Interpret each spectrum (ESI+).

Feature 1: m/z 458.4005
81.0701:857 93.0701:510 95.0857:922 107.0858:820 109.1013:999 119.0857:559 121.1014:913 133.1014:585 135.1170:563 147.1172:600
Likely formula C30H48O2 ([M+NH4]+, ion C30H52NO2+). Likely class: Prenol lipids. RT 7.0 min.
Peak formulas, by exact mass: 81.0701 C6H9+ | 93.0701 C7H9+ | 95.0857 C7H11+ | 107.0858 C8H11+ | 109.1013 C8H13+ | 119.0857 C9H11+ | 133.1014 C10H13+ | 135.1170 C10H15+ | 147.1172 C11H15+

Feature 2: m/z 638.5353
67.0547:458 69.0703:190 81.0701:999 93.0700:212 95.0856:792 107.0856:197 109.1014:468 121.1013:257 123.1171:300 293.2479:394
Likely formula C38H68O6 ([M+NH4]+, ion C38H72NO6+). RT 7.7 min.
Peak formulas, by exact mass: 67.0547 C5H7+ | 69.0703 C5H9+ | 81.0701 C6H9+ | 93.0700 C7H9+ | 95.0856 C7H11+ | 107.0856 C8H11+ | 109.1014 C8H13+ | 123.1171 C9H15+ | 293.2479 C19H33O2+

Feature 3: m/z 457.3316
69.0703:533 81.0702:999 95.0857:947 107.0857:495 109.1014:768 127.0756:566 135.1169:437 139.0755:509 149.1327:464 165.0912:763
The ion is C29H45O4+. RT 6.7 min.
Peak formulas, by exact mass: 69.0703 C5H9+ | 81.0702 C6H9+ | 95.0857 C7H11+ | 107.0857 C8H11+ | 109.1014 C8H13+ | 127.0756 C7H11O2+ | 135.1169 C10H15+ | 139.0755 C8H11O2+ | 149.1327 C11H17+ | 165.0912 C10H13O2+

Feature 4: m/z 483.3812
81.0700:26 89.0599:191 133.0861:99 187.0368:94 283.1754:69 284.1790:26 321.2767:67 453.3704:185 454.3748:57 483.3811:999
Likely formula C30H52O3 ([M+Na]+, ion C30H52NaO3+). Another ion of the same compound would help confirm this. RT 6.5 min.
Peak formulas, by exact mass: 81.0700 C6H9+ | 187.0368 C9H8NaO3+ | 321.2767 C19H38NaO2+ | 453.3704 C29H50NaO2+ (loss of CH2O) | 483.3811 C30H52NaO3+ (precursor)

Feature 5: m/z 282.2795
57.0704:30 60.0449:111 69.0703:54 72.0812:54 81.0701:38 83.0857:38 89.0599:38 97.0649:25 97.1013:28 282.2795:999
The ion is C18H36NO+. RT 6.6 min.
Peak formulas, by exact mass: 57.0704 C4H9+ | 60.0449 C2H6NO+ | 69.0703 C5H9+ | 72.0812 C4H10N+ | 81.0701 C6H9+ | 83.0857 C6H11+ | 97.0649 C6H9O+ | 97.1013 C7H13+ | 282.2795 C18H36NO+ (precursor)

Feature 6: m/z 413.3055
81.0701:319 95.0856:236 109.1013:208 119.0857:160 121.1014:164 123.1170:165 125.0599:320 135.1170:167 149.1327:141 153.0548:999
The ion is C27H41O3+. Likely class: Prenol lipids. RT 7.3 min.
Peak formulas, by exact mass: 81.0701 C6H9+ | 95.0856 C7H11+ | 109.1013 C8H13+ | 119.0857 C9H11+ | 123.1170 C9H15+ | 125.0599 C7H9O2+ | 135.1170 C10H15+ | 149.1327 C11H17+ | 153.0548 C8H9O3+

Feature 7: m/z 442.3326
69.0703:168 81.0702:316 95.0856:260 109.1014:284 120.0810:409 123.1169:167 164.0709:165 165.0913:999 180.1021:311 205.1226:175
Likely formula C28H43NO3 ([M+H]+, ion C28H44NO3+). Likely class: Carboxylic acids and derivatives. RT 6.9 min.
Peak formulas, by exact mass: 69.0703 C5H9+ | 81.0702 C6H9+ | 95.0856 C7H11+ | 109.1014 C8H13+ | 120.0810 C8H10N+ | 123.1169 C9H15+ | 164.0709 C9H10NO2+ | 165.0913 C10H13O2+ | 180.1021 C10H14NO2+ | 205.1226 C13H17O2+

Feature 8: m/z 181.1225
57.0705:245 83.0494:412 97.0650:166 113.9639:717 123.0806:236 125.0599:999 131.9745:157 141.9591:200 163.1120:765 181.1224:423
Likely formula C11H16O2 ([M+H]+, ion C11H17O2+). RT 7.1 min.
Chance of each structure for C11H16O2 [M+H]+: Dihydroactinidiolide, CC1(C)CCCC2(C)OC(=O)C=C12 (11%) | 2,2-dimethyl-5,6,7,8-tetrahydro-3H-chromen-4-one, CC1(C)CC(=O)C2=C(CCCC2)O1 (7%) | 5,5-dimethyl-4-prop-2-enylcyclohexane-1,3-dione, C=CCC1C(=O)CC(=O)CC1(C)C (5%) | 2,2-dimethyl-4,5,6,7-tetrahydro-3H-chromen-8-one, CC1(C)CCC2=C(O1)C(=O)CCC2 (3%) | 4-acetyl-3,5,5-trimethylcyclohex-2-en-1-one, CC(=O)C1C(C)=CC(=O)CC1(C)C (3%) | not listed (71%)
Peak formulas, by exact mass: 57.0705 C4H9+ | 83.0494 C5H7O+ (loss of C6H10O) | 97.0650 C6H9O+ (loss of C5H8O) | 123.0806 C8H11O+ (loss of C3H6O) | 125.0599 C7H9O2+ (loss of C4H8) | 163.1120 C11H15O+ (loss of H2O) | 181.1224 C11H17O2+ (precursor)

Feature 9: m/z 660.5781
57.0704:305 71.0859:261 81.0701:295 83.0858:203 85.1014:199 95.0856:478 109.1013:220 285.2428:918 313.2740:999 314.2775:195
Likely formula C38H74O7 ([M+NH4]+, ion C38H78NO7+). Likely class: Glycerolipids. RT 7.8 min.
Peak formulas, by exact mass: 57.0704 C4H9+ | 71.0859 C5H11+ | 81.0701 C6H9+ | 83.0858 C6H11+ | 85.1014 C6H13+ | 95.0856 C7H11+ | 109.1013 C8H13+ | 285.2428 C17H33O3+ | 313.2740 C19H37O3+

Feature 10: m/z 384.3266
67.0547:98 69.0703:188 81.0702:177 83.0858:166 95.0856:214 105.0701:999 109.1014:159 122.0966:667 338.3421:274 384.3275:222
C26H41NO, [M+H]+: FA 18:2 amide of phenethylamine or an isomer (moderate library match). Class: N-acyl amide. RT 6.9 min.
Peak formulas, by exact mass: 81.0702 C6H9+ | 83.0858 C6H11+ | 95.0856 C7H11+ | 105.0701 C8H9+ | 109.1014 C8H13+ | 122.0966 C8H12N+ | 384.3275 C26H42NO+ (precursor)

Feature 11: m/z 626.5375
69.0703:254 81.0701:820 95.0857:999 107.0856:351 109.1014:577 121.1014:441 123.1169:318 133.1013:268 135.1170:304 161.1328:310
Likely formula C37H68O6 ([M+NH4]+, ion C37H72NO6+). RT 7.5 min.
Chance of each structure for C37H68O6 [M+NH4]+: CCCCCCC(O)CC=CCCCCCCCC(=O)OCOC(=O)CCCCCCCC=CCC(O)CCCCCC (9%) | CCCCCC=CCC(O)CCCCCCCCC(=O)OCOC(=O)CCCCCCCCC(O)CC=CCCCCC (5%) | not listed (86%)
Peak formulas, by exact mass: 69.0703 C5H9+ | 81.0701 C6H9+ | 95.0857 C7H11+ | 107.0856 C8H11+ | 109.1014 C8H13+ | 123.1169 C9H15+ | 133.1013 C10H13+ | 135.1170 C10H15+ | 161.1328 C12H17+

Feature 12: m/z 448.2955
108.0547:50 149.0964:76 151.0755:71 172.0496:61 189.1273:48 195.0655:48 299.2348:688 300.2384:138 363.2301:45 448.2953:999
No confident match or formula. RT 6.4 min.

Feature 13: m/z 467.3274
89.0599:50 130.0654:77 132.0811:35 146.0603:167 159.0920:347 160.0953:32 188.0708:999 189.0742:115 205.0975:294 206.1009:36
The ion is C29H43N2O3+. Likely class: Carboxylic acids and derivatives. RT 6.3 min.
Peak formulas, by exact mass: 130.0654 C9H8N+ | 146.0603 C9H8NO+ | 159.0920 C10H11N2+ | 188.0708 C11H10NO2+ | 205.0975 C11H13N2O2+

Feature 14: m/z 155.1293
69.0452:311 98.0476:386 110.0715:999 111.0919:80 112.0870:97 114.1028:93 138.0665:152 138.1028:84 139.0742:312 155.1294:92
The ion is C7H15N4+. RT 7.6 min.
Peak formulas, by exact mass: 69.0452 C3H5N2+ (loss of C4H10N2) | 110.0715 C5H8N3+ (loss of C2H7N) | 111.0919 C6H11N2+ (loss of CH4N2) | 112.0870 C5H10N3+ (loss of C2H5N) | 114.1028 C5H12N3+ (loss of C2H3N) | 138.1028 C7H12N3+ (loss of NH3) | 155.1294 C7H15N4+ (precursor)

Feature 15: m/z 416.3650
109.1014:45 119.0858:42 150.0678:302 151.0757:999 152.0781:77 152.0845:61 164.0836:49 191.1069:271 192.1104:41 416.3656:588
No annotation. RT 6.6 min.

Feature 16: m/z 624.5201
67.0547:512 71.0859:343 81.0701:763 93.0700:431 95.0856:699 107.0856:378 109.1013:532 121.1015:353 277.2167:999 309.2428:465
Likely formula C37H66O6 ([M+NH4]+, ion C37H70NO6+). RT 7.6 min.
Peak formulas, by exact mass: 67.0547 C5H7+ | 71.0859 C5H11+ | 81.0701 C6H9+ | 93.0700 C7H9+ | 95.0856 C7H11+ | 107.0856 C8H11+ | 109.1013 C8H13+ | 277.2167 C18H29O2+ | 309.2428 C19H33O3+

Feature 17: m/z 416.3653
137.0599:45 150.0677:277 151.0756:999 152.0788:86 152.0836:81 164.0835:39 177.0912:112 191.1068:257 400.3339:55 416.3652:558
Unknown. RT 6.8 min.

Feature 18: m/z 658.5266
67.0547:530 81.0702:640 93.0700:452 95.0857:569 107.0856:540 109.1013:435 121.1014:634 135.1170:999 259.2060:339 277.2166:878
Likely formula C37H68O8 ([M+NH4]+, ion C37H72NO8+). RT 6.2 min.
Peak formulas, by exact mass: 67.0547 C5H7+ | 81.0702 C6H9+ | 93.0700 C7H9+ | 95.0857 C7H11+ | 107.0856 C8H11+ | 109.1013 C8H13+ | 135.1170 C10H15+ | 259.2060 C18H27O+ | 277.2166 C18H29O2+

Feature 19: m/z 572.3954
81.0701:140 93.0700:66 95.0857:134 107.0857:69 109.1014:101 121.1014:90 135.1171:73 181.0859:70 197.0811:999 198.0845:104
Tentative composition C34H54NO6+. RT 7.0 min.
Peak formulas, by exact mass: 81.0701 C6H9+ | 93.0700 C7H9+ | 95.0857 C7H11+ | 107.0857 C8H11+ | 109.1014 C8H13+ | 135.1171 C10H15+ | 181.0859 C10H13O3+ | 197.0811 C10H13O4+

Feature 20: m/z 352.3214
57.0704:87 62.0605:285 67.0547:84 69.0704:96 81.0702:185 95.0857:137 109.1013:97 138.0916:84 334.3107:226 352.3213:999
Level 3: NAE 20:2 | C22H41NO2 | [M+H]+. RT 6.3 min.
Peak formulas, by exact mass: 57.0704 C4H9+ | 62.0605 C2H8NO+ | 67.0547 C5H7+ | 69.0704 C5H9+ | 81.0702 C6H9+ | 95.0857 C7H11+ | 109.1013 C8H13+ | 138.0916 C8H12NO+ | 334.3107 C22H40NO+ (loss of H2O) | 352.3213 C22H42NO2+ (precursor)

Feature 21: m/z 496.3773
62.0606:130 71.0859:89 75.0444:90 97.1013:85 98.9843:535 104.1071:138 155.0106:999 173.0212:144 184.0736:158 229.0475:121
[M+H]+ of LPE O-20:0, C25H54NO6P. RT 6.3 min.
Peak formulas, by exact mass: 62.0606 C2H8NO+ | 71.0859 C5H11+ | 75.0444 C3H7O2+ | 97.1013 C7H13+ | 98.9843 H4O4P+ | 104.1071 C5H14NO+ | 155.0106 C3H8O5P+ | 173.0212 C3H10O6P+ | 184.0736 C5H15NO4P+

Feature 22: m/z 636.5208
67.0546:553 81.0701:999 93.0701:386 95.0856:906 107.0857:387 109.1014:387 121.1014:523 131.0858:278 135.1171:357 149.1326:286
Likely formula C38H66O6 ([M+NH4]+, ion C38H70NO6+). RT 7.7 min.
Peak formulas, by exact mass: 67.0546 C5H7+ | 81.0701 C6H9+ | 93.0701 C7H9+ | 95.0856 C7H11+ | 107.0857 C8H11+ | 109.1014 C8H13+ | 131.0858 C10H11+ | 135.1171 C10H15+ | 149.1326 C11H17+

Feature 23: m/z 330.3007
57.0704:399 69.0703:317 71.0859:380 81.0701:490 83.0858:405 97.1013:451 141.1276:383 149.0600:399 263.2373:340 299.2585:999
The ion is C19H40NO3+. RT 6.7 min.
Peak formulas, by exact mass: 57.0704 C4H9+ | 69.0703 C5H9+ | 71.0859 C5H11+ | 81.0701 C6H9+ | 83.0858 C6H11+ | 97.1013 C7H13+ | 141.1276 C9H17O+ | 263.2373 C18H31O+ (loss of CH9NO2) | 299.2585 C18H35O3+ (loss of CH5N)

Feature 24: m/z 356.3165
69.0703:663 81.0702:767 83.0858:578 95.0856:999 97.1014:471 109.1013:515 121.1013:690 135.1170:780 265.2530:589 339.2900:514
Likely formula C21H38O3 ([M+NH4]+, ion C21H42NO3+). RT 6.4 min.
Peak formulas, by exact mass: 69.0703 C5H9+ | 81.0702 C6H9+ | 83.0858 C6H11+ | 95.0856 C7H11+ | 97.1014 C7H13+ | 109.1013 C8H13+ | 135.1170 C10H15+ | 265.2530 C18H33O+ (loss of C3H9NO2) | 339.2900 C21H39O3+ (loss of NH3)

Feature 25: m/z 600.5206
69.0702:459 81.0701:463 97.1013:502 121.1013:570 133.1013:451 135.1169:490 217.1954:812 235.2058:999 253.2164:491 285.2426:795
Likely formula C35H66O6 ([M+NH4]+, ion C35H70NO6+). RT 7.2 min.
Peak formulas, by exact mass: 69.0702 C5H9+ | 81.0701 C6H9+ | 97.1013 C7H13+ | 133.1013 C10H13+ | 135.1169 C10H15+ | 217.1954 C16H25+ | 235.2058 C16H27O+ | 253.2164 C16H29O2+ | 285.2426 C17H33O3+

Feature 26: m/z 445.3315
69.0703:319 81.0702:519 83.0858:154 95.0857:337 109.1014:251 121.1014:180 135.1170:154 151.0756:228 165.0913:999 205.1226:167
Level 3: related to the [M+H]+ ion of Ergosterol peroxide, CC(C)C(C)C=CC(C)C1CCC2C1(C)CCC1C23C=CC2(CC(O)CCC12C)OO3, with +O (+15.9949 Da). Likely C28H44O4, observed as [M+H]+. The link is tentative. RT 6.7 min.
Peak formulas, by exact mass: 69.0703 C5H9+ | 81.0702 C6H9+ | 83.0858 C6H11+ | 95.0857 C7H11+ | 109.1014 C8H13+ | 135.1170 C10H15+ | 151.0756 C9H11O2+ | 165.0913 C10H13O2+ | 205.1226 C13H17O2+

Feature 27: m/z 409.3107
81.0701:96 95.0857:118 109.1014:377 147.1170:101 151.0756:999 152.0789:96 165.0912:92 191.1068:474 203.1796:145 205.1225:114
The ion is C28H41O2+. Likely class: Prenol lipids. RT 6.4 min.
Peak formulas, by exact mass: 81.0701 C6H9+ | 95.0857 C7H11+ | 109.1014 C8H13+ | 147.1170 C11H15+ | 151.0756 C9H11O2+ | 165.0912 C10H13O2+ | 191.1068 C12H15O2+ | 203.1796 C15H23+ | 205.1225 C13H17O2+

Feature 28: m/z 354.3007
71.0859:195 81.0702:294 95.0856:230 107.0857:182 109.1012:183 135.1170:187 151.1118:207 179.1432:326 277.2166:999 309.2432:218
The ion is C21H40NO3+. RT 6.3 min.
Peak formulas, by exact mass: 71.0859 C5H11+ | 81.0702 C6H9+ | 95.0856 C7H11+ | 107.0857 C8H11+ | 109.1012 C8H13+ | 135.1170 C10H15+ | 151.1118 C10H15O+ | 179.1432 C12H19O+ | 277.2166 C18H29O2+ (loss of C3H11NO) | 309.2432 C19H33O3+ (loss of C2H7N)

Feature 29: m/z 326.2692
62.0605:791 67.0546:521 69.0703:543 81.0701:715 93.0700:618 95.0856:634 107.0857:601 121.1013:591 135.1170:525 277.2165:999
The ion is C19H36NO3+. RT 6.3 min.
Peak formulas, by exact mass: 62.0605 C2H8NO+ | 67.0546 C5H7+ | 69.0703 C5H9+ | 81.0701 C6H9+ | 93.0700 C7H9+ | 95.0856 C7H11+ | 107.0857 C8H11+ | 135.1170 C10H15+ | 277.2165 C18H29O2+ (loss of CH7NO)

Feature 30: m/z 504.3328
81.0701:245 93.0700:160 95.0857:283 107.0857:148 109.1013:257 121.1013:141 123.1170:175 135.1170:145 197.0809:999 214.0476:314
The ion is C29H46NO6+. RT 6.4 min.
Peak formulas, by exact mass: 81.0701 C6H9+ | 93.0700 C7H9+ | 95.0857 C7H11+ | 107.0857 C8H11+ | 109.1013 C8H13+ | 123.1170 C9H15+ | 135.1170 C10H15+ | 197.0809 C10H13O4+ | 214.0476 C9H10O6+•

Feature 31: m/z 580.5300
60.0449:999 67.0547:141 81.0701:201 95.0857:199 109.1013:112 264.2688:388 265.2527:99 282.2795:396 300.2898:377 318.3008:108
Likely formula C36H69NO4 ([M+H]+, ion C36H70NO4+). RT 8.1 min.
Peak formulas, by exact mass: 60.0449 C2H6NO+ | 67.0547 C5H7+ | 81.0701 C6H9+ | 95.0857 C7H11+ | 109.1013 C8H13+ | 264.2688 C18H34N+ | 265.2527 C18H33O+ | 282.2795 C18H36NO+ | 300.2898 C18H38NO2+ | 318.3008 C18H40NO3+

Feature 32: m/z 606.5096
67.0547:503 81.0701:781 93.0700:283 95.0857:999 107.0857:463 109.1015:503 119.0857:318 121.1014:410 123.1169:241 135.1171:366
Likely formula C37H64O5 ([M+NH4]+, ion C37H68NO5+). RT 7.6 min.
Peak formulas, by exact mass: 67.0547 C5H7+ | 81.0701 C6H9+ | 93.0700 C7H9+ | 95.0857 C7H11+ | 107.0857 C8H11+ | 109.1015 C8H13+ | 119.0857 C9H11+ | 123.1169 C9H15+ | 135.1171 C10H15+

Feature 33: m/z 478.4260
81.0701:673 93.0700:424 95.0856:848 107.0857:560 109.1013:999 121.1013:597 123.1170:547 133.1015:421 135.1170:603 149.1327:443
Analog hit: 3-Epilupeol | C=C(C)C1CCC2(C)CCC3(C)C(CCC4C5(C)CCC(O)C(C)(C)C5CCC43C)C12 | [M+NH4]+ | delta +34.0055 | +H2O2. That gives C30H52O3 ([M+NH4]+). The scaffold is a hypothesis. RT 6.5 min.
Peak formulas, by exact mass: 81.0701 C6H9+ | 93.0700 C7H9+ | 95.0856 C7H11+ | 107.0857 C8H11+ | 109.1013 C8H13+ | 123.1170 C9H15+ | 133.1015 C10H13+ | 135.1170 C10H15+ | 149.1327 C11H17+

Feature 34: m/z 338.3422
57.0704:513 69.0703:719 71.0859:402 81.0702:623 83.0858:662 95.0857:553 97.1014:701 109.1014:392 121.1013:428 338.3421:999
[M+H]+ of FA 22:1 amide, C22H43NO; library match, given at the level the spectrum supports. The chain is known only by its carbons and double bonds. (fatty acid amide). RT 6.8 min.
Peak formulas, by exact mass: 57.0704 C4H9+ | 69.0703 C5H9+ | 71.0859 C5H11+ | 81.0702 C6H9+ | 83.0858 C6H11+ | 95.0857 C7H11+ | 97.1014 C7H13+ | 109.1014 C8H13+ | 338.3421 C22H44NO+ (precursor)

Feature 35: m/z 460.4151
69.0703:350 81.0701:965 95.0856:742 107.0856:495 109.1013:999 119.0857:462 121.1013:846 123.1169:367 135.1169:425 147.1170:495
Likely formula C30H50O2 ([M+NH4]+, ion C30H54NO2+). Likely class: Prenol lipids. RT 7.3 min.
Chance of each structure for C30H50O2 [M+NH4]+: diepoxysqualene, CC(=CCCC=C(C)CCC=C(C)CCC1OC1(C)C)CCC=C(C)CCC1OC1(C)C (20%) | CC(=CCCC=C(C)CCC1OC1(C)C)CCC=C(C)CCC=C(C)CCC1OC1(C)C (3%) | not listed (77%)
Peak formulas, by exact mass: 69.0703 C5H9+ | 81.0701 C6H9+ | 95.0856 C7H11+ | 107.0856 C8H11+ | 109.1013 C8H13+ | 119.0857 C9H11+ | 123.1169 C9H15+ | 135.1169 C10H15+ | 147.1170 C11H15+

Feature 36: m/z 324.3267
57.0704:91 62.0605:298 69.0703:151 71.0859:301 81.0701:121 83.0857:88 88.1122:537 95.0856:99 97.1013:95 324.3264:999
The ion is C21H42NO+. Likely class: Fatty Acyls. RT 6.8 min.
Peak formulas, by exact mass: 57.0704 C4H9+ | 62.0605 C2H8NO+ | 69.0703 C5H9+ | 71.0859 C5H11+ | 81.0701 C6H9+ | 83.0857 C6H11+ | 88.1122 C5H14N+ | 95.0856 C7H11+ | 97.1013 C7H13+ | 324.3264 C21H42NO+ (precursor)

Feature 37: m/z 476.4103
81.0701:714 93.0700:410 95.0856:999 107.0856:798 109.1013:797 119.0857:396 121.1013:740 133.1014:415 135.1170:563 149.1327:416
Likely formula C30H50O3 ([M+NH4]+, ion C30H54NO3+). Likely class: Prenol lipids. RT 6.6 min.
Peak formulas, by exact mass: 81.0701 C6H9+ | 93.0700 C7H9+ | 95.0856 C7H11+ | 107.0856 C8H11+ | 109.1013 C8H13+ | 119.0857 C9H11+ | 133.1014 C10H13+ | 135.1170 C10H15+ | 149.1327 C11H17+

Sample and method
Organism or sample type: Mus musculus
MS platform: Q Exactive
Study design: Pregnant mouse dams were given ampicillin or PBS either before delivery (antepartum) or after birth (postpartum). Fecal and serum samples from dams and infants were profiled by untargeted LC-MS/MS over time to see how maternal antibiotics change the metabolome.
Method: C18 positive mode DDA Q Exactive
Material: feces
Data set: Maternal Infant Mouse Antibiotics
Keywords: antibiotics, milk
MassIVE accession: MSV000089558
